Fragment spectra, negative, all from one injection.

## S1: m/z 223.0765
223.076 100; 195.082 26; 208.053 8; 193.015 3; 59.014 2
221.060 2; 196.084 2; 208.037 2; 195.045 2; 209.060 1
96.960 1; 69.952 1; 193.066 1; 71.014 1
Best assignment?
Likely formula C15H12O2 ([M-H]-, ion C15H11O2-). Energy setting: 27.5.
Peaks: 59.014: C2H3O2-; 195.045: C13H7O2- loss of C2H4; 195.082: C14H11O- loss of CO; 208.053: C14H8O2-•; 223.076: C15H11O2- precursor

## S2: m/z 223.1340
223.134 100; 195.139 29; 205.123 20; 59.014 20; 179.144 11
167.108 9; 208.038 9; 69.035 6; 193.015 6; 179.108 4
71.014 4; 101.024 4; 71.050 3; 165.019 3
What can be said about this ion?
Ion formula C13H19O3-; adduct and structure open. Energy setting: 27.5.
Peaks: 59.014: C2H3O2-; 69.035: C4H5O-; 71.014: C3H3O2-; 71.050: C4H7O-; 101.024: C4H5O3-; 167.108: C10H15O2- loss of C3H4O; 179.108: C11H15O2- loss of C2H4O; 179.144: C12H19O- loss of CO2; 195.139: C12H19O2- loss of CO; 205.123: C13H17O2- loss of H2O; 223.134: C13H19O3- precursor

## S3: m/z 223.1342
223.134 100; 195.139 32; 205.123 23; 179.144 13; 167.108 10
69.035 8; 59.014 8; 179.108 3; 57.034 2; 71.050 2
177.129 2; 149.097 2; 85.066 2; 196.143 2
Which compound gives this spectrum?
Ion formula C13H19O3-; adduct and structure open. Class: Fatty Acyls. Energy setting: 27.5.
Peaks: 57.034: C3H5O-; 59.014: C2H3O2-; 69.035: C4H5O-; 71.050: C4H7O-; 85.066: C5H9O-; 149.097: C10H13O- loss of C3H6O2; 167.108: C10H15O2- loss of C3H4O; 177.129: C12H17O- loss of CH2O2; 179.108: C11H15O2- loss of C2H4O; 179.144: C12H19O- loss of CO2; 195.139: C12H19O2- loss of CO; 205.123: C13H17O2- loss of H2O; 223.134: C13H19O3- precursor

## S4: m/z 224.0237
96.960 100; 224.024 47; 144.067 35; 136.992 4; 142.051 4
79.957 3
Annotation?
Likely formula C6H11NO6S ([M-H]-, ion C6H10NO6S-). Energy setting: 27.5.
Peaks: 96.960: HO4S-; 144.067: C6H10NO3- loss of SO3; 224.024: C6H10NO6S- precursor
Candidates for C6H11NO6S [M-H]-, with the chance of each: 4-sulfooxypiperidine-2-carboxylic Acid, O=C(O)C1CC(OS(=O)(=O)O)CCN1, p=0.26; methyl (2S,4R)-4-sulfooxypyrrolidine-2-carboxylate, COC(=O)C1CC(OS(=O)(=O)O)CN1, p=0.07; none of these, p=0.67

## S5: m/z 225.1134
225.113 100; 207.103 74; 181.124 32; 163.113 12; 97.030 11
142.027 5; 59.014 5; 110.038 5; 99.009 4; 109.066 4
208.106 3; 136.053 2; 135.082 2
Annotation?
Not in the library, but it fragments like 5-(4-methyl-5-oxo-2H-furan-3-yl)pentanoic acid (CC1=C(CCCCC(=O)O)COC1=O) offset by +28.0313 = +C2H4. So [M-H]- of C12H18O4. The formula is firmer than the structure. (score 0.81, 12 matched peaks). Energy setting: 27.5.
Peaks: 59.014: C2H3O2-; 97.030: C5H5O2-; 109.066: C7H9O-; 135.082: C9H11O- loss of C3H6O3; 163.113: C11H15O- loss of CH2O3; 181.124: C11H17O2- loss of CO2; 207.103: C12H15O3- loss of H2O; 225.113: C12H17O4- precursor

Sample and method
Source given for the study: Amorpha fruticosa
Instrument: Q Exactive
Title: Reference metabolome of Amorpha fruticosa, several tissues, redundant spectra removed
